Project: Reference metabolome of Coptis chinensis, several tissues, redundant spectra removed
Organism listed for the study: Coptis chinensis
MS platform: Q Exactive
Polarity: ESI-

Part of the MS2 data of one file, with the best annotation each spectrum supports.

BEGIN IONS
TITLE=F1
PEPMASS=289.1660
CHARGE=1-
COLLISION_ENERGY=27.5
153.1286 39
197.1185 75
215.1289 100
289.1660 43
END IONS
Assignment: Main product ions: 215.1289 C11H19O4-, 197.1185 C11H17O3-. Composition C14H25O6-; not identified further. Confidence 1.00.

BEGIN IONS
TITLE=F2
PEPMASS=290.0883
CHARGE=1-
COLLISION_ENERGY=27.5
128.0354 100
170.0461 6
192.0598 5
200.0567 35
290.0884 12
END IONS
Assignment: Peaks explained: 200.0567 C8H10NO5-, 170.0461 C7H8NO4-, 128.0354 C5H6NO3-. Ion C11H16NO8-, likely [M-H]- of C11H17NO8; structure open. Likely class: Carboxylic acids and derivatives. Confidence 0.99.
Ranked candidates for C11H17NO8 [M-H]-: N-Fructosyl pyroglutamate, O=C(O)C1CCC(=O)N1CC1(O)OC(CO)C(O)C1O, p=30%; O=C(O)C1CCC(=O)N1CC1(O)OCC(O)C(O)C1O, p=17%; O=C(CN1C(=O)CCC1C(=O)O)C(O)C(O)C(O)CO, p=5%; none of these, p=48%

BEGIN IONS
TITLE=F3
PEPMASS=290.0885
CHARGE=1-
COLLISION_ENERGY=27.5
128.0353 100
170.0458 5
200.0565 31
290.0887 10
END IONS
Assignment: Main product ions: 200.0565 C8H10NO5-, 170.0458 C7H8NO4-, 128.0353 C5H6NO3-. Ion C11H16NO8-, likely [M-H]- of C11H17NO8; structure open. Likely class: Carboxylic acids and derivatives. Confidence 0.99.
Ranked candidates for C11H17NO8 [M-H]-: N-Fructosyl pyroglutamate, O=C(O)C1CCC(=O)N1CC1(O)OC(CO)C(O)C1O, p=30%; O=C(O)C1CCC(=O)N1CC1(O)OCC(O)C(O)C1O, p=17%; O=C(CN1C(=O)CCC1C(=O)O)C(O)C(O)C(O)CO, p=5%; none of these, p=48%

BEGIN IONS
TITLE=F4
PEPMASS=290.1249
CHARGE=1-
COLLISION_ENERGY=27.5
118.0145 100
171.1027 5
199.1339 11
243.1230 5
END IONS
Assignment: Fragments: 199.1339 C11H19O3-, 171.1027 C9H15O3-, 118.0145 C3H4NO4-. Level 4: C12H21NO7 | [M-H]-.

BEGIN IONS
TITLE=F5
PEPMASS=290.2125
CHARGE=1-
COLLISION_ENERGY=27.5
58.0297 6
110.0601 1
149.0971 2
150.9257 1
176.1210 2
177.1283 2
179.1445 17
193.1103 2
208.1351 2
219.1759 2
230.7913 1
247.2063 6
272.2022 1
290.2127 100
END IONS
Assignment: Peaks explained: 179.1445 C12H19O-, 58.0297 C2H4NO-. Ion C18H28NO2-, likely [M-H]- of C18H29NO2; structure open. Confidence 0.97.

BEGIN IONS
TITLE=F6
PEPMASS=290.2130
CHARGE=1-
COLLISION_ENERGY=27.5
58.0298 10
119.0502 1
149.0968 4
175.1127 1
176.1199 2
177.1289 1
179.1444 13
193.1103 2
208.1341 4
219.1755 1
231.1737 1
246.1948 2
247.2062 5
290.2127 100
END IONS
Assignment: Fragments: 179.1444 C12H19O-, 58.0298 C2H4NO-. Ion C18H28NO2-, likely [M-H]- of C18H29NO2; structure open. Confidence 0.96.

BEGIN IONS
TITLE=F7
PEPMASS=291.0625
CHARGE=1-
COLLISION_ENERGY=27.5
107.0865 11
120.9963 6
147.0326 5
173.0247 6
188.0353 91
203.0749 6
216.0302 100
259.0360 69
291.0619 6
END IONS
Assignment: Peaks explained: 259.0360 C12H7N2O5-, 216.0302 C11H6NO4-, 188.0353 C10H6NO3-. Best ion formula, uncertain: C13H11N2O6-. Confidence 0.71.

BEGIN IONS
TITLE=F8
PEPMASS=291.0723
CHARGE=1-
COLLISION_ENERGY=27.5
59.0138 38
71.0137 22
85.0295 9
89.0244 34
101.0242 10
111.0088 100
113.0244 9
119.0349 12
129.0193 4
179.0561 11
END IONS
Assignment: Fragment formulas: 111.0088 C5H3O3-, 89.0244 C3H5O3-, 59.0138 C2H3O2-. Ion C11H15O9-, likely [M-H]- of C11H16O9; structure open. Likely class: Organooxygen compounds. Confidence 0.96.

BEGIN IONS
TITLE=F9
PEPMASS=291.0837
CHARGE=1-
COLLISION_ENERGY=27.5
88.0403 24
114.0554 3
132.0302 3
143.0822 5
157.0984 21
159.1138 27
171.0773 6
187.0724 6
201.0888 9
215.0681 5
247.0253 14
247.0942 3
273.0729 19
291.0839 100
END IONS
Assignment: Fragments: 273.0729 C10H13N2O7-, 159.1138 C7H15N2O2-, 157.0984 C7H13N2O2-, 88.0403 C3H6NO2-. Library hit: EDTA; C10H16N2O8; [M-H]-; O=C(O)CN(CCN(CC(=O)O)CC(=O)O)CC(=O)O. Stereochemistry is not determined. (Carboxylic acids and derivatives)

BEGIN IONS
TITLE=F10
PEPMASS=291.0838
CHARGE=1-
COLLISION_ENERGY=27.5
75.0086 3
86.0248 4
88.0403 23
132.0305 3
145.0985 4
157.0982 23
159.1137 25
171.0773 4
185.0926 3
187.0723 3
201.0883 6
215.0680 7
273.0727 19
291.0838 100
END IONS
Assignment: Fragments: 273.0727 C10H13N2O7-, 159.1137 C7H15N2O2-, 157.0982 C7H13N2O2-, 88.0403 C3H6NO2-. C10H16N2O8, seen as [M-H]-. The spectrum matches EDTA, O=C(O)CN(CCN(CC(=O)O)CC(=O)O)CC(=O)O (MSI level 2). (Organic acids and derivatives / Carboxylic acids and derivatives)

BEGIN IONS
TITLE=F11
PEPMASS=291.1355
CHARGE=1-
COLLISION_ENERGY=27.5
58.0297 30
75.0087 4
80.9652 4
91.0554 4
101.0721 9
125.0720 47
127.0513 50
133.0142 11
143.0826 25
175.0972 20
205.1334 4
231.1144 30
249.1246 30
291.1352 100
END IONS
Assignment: Fragment formulas: 127.0513 C5H7N2O2-, 125.0720 C6H9N2O-. Composition C15H19N2O4-; not identified further. Likely class: Carboxylic acids and derivatives. Confidence 1.00.

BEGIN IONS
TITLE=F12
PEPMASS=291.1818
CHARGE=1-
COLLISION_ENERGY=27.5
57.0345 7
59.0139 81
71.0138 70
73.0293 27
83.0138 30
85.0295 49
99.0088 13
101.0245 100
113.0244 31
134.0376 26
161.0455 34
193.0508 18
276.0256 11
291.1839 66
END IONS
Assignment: Peaks explained: 101.0245 C4H5O3-, 71.0138 C3H3O2-, 59.0139 C2H3O2-. [M-H]- of C14H28O6. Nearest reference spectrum Octyl beta-D-glucopyranoside, CCCCCCCCOC1OC(CO)C(O)C(O)C1O; the fit is partial, so an isomer is as likely. Class: Lipids and lipid-like molecules / Fatty Acyls.

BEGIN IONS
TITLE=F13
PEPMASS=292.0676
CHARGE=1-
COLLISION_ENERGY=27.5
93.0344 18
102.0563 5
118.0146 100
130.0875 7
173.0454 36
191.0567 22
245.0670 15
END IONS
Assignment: Level 4: C10H15NO9 | [M-H]-.

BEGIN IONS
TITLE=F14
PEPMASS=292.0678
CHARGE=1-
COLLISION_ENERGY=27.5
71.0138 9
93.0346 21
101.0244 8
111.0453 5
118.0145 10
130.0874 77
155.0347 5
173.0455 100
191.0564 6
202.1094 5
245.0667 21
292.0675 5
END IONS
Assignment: Ion C10H14NO9-; neutral C10H15NO9, RDBE 4; structure open.

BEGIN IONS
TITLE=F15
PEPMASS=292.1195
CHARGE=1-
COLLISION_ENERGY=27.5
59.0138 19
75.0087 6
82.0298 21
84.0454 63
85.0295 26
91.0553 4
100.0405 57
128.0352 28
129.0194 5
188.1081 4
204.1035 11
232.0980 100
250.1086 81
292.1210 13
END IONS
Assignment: Fragments: 250.1086 C13H16NO4-, 232.0980 C13H14NO3-, 128.0352 C5H6NO3-, 100.0405 C4H6NO2-, 85.0295 C4H5O2-, 84.0454 C4H6NO-. Composition C15H18NO5-; not identified further. Confidence 1.00.

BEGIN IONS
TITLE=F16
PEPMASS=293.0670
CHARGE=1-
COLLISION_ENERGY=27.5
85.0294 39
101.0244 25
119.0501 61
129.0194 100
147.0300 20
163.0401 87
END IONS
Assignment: Fragments: 163.0401 C9H7O3-, 147.0300 C5H7O5-, 129.0194 C5H5O4-, 119.0501 C8H7O-, 101.0244 C4H5O3-, 85.0294 C4H5O2-. Composition C14H13O7-; not identified further. Likely class: Cinnamic acids and derivatives. Confidence 1.00.

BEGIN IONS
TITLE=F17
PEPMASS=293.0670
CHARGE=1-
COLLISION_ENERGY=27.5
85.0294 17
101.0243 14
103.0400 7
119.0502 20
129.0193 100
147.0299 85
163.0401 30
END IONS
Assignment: Assigned ions: 163.0401 C9H7O3-, 147.0299 C5H7O5-, 129.0193 C5H5O4-, 119.0502 C8H7O-. Composition C14H13O7-; not identified further. Likely class: Cinnamic acids and derivatives. Confidence 1.00.

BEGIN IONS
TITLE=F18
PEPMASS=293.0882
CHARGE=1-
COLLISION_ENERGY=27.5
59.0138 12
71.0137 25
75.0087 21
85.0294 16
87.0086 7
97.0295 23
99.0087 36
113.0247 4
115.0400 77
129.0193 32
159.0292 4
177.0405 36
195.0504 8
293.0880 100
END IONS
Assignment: Peaks explained: 177.0405 C6H9O6-, 129.0193 C5H5O4-, 115.0400 C5H7O3-, 99.0087 C4H3O3-, 97.0295 C5H5O2-, 71.0137 C3H3O2-. Composition C11H17O9-; not identified further. Confidence 1.00.

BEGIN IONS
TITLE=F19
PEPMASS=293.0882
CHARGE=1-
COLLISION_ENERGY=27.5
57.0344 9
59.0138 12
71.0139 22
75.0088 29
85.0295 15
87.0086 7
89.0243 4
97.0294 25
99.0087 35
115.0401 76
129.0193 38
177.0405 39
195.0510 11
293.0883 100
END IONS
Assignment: Main product ions: 177.0405 C6H9O6-, 129.0193 C5H5O4-, 115.0401 C5H7O3-, 99.0087 C4H3O3-. Composition C11H17O9-; not identified further. Confidence 1.00.

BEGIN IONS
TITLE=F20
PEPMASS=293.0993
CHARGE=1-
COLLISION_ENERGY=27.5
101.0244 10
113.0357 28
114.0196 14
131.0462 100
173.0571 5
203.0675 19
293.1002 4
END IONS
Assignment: Main product ions: 203.0675 C7H11N2O5-, 131.0462 C4H7N2O3-, 114.0196 C4H4NO3-, 113.0357 C4H5N2O2-. Ion C10H17N2O8-, likely [M-H]- of C10H18N2O8; structure open. Confidence 0.98.
Ranked candidates for C10H18N2O8 [M-H]-: NC(=O)CC(N)C(=O)OCC1OC(O)C(O)C(O)C1O, p=8%; NC(=O)CC(N)C(=O)OCC(=O)C(O)C(O)C(O)CO, p=6%; none of these, p=86%

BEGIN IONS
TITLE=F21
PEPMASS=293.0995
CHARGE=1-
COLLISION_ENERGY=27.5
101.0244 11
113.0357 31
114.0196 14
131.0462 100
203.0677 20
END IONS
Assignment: Peaks explained: 203.0677 C7H11N2O5-, 131.0462 C4H7N2O3-, 114.0196 C4H4NO3-, 113.0357 C4H5N2O2-, 101.0244 C4H5O3-. Ion C10H17N2O8-, likely [M-H]- of C10H18N2O8; structure open. Confidence 0.98.
Ranked candidates for C10H18N2O8 [M-H]-: NC(=O)CC(N)C(=O)OCC1OC(O)C(O)C(O)C1O, p=8%; NC(=O)CC(N)C(=O)OCC(=O)C(O)C(O)C(O)CO, p=6%; none of these, p=86%

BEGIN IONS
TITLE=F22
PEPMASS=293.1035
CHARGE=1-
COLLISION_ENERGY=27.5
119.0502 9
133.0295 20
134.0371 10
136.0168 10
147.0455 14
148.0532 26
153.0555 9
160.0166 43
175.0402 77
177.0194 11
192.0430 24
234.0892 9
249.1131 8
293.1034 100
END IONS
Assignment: Peaks explained: 175.0402 C10H7O3-, 147.0455 C9H7O2-, 133.0295 C8H5O2-. Ion C15H17O6-, likely [M-H]- of C15H18O6; structure open. Likely class: Cinnamic acids and derivatives. Confidence 0.97.

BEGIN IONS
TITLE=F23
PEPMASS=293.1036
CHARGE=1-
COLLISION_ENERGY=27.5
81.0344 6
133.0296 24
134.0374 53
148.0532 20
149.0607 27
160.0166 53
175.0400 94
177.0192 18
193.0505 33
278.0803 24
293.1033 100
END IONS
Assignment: Main product ions: 193.0505 C10H9O4-, 177.0192 C9H5O4-, 175.0400 C10H7O3-, 149.0607 C9H9O2-, 133.0296 C8H5O2-, 81.0344 C5H5O-. Ion C15H17O6-, likely [M-H]- of C15H18O6; structure open. Likely class: Cinnamic acids and derivatives. Confidence 0.98.

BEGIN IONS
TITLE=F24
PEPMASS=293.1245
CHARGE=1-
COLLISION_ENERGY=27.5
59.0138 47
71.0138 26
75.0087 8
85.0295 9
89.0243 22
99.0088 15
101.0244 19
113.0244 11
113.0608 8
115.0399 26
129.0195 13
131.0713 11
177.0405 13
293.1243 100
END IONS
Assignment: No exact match. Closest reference: 2-methylidene-4-[(2R,3R,4S,5S,6R)-3,4,5-trihydroxy-6-(hydroxymethyl)oxan-2-yl]oxybutanoic acid, C=C(CCOC1OC(CO)C(O)C(O)C1O)C(=O)O ([M-H]- 277.0929), shifted by +16.0313 (+CH4). (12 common, 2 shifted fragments) Ion C12H21O8-, neutral C12H22O8. Treat the relationship as a lead only.

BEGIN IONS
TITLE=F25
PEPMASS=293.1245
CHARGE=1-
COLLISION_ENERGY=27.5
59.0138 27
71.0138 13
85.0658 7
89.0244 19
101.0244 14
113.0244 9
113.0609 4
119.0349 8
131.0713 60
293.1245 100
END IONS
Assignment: Fragments: 131.0713 C6H11O3-, 101.0244 C4H5O3-, 89.0244 C3H5O3-, 59.0138 C2H3O2-. Ion C12H21O8-, likely [M-H]- of C12H22O8; structure open. Confidence 0.99.

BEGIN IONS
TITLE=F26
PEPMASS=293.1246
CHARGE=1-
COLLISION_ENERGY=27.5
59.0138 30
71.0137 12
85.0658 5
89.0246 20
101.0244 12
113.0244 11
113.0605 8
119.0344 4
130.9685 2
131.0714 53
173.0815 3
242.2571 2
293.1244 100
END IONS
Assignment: Fragments: 131.0714 C6H11O3-, 113.0244 C5H5O3-, 101.0244 C4H5O3-, 89.0246 C3H5O3-, 71.0137 C3H3O2-, 59.0138 C2H3O2-. Ion C12H21O8-, likely [M-H]- of C12H22O8; structure open. Confidence 0.98.

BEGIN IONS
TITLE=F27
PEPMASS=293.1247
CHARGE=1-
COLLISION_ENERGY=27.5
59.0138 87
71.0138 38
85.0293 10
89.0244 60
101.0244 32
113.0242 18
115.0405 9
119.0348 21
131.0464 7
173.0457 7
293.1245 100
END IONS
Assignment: Fragment formulas: 101.0244 C4H5O3-, 89.0244 C3H5O3-, 71.0138 C3H3O2-, 59.0138 C2H3O2-. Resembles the [M-H]- spectrum of 2-methylidene-4-[(2R,3R,4S,5S,6R)-3,4,5-trihydroxy-6-(hydroxymethyl)oxan-2-yl]oxybutanoic acid (C=C(CCOC1OC(CO)C(O)C(O)C1O)C(=O)O, m/z 277.0929); the precursor differs by +CH4. 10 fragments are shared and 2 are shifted. Formula C12H22O8, [M-H]-. The link is tentative.

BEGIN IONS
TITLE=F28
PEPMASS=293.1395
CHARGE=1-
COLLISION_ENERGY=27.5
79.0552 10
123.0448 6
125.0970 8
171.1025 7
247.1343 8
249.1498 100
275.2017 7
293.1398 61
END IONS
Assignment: Assigned ions: 249.1498 C15H21O3-, 79.0552 C6H7-. Composition C16H21O5-; not identified further. Confidence 1.00.

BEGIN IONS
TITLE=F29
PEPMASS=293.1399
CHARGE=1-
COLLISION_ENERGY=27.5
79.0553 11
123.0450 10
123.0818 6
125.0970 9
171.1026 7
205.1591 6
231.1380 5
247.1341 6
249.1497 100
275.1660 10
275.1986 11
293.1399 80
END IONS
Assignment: Peaks explained: 249.1497 C15H21O3-, 125.0970 C8H13O-, 123.0450 C7H7O2-, 79.0553 C6H7-. Composition C16H21O5-; not identified further. Confidence 1.00.

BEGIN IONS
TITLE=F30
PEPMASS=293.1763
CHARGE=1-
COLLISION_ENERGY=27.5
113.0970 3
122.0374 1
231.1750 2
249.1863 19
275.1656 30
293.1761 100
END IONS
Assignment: Main product ions: 275.1656 C17H23O3-, 249.1863 C16H25O2-, 113.0970 C7H13O-. Ion C17H25O4-, likely [M-H]- of C17H26O4; structure open. Confidence 0.95.
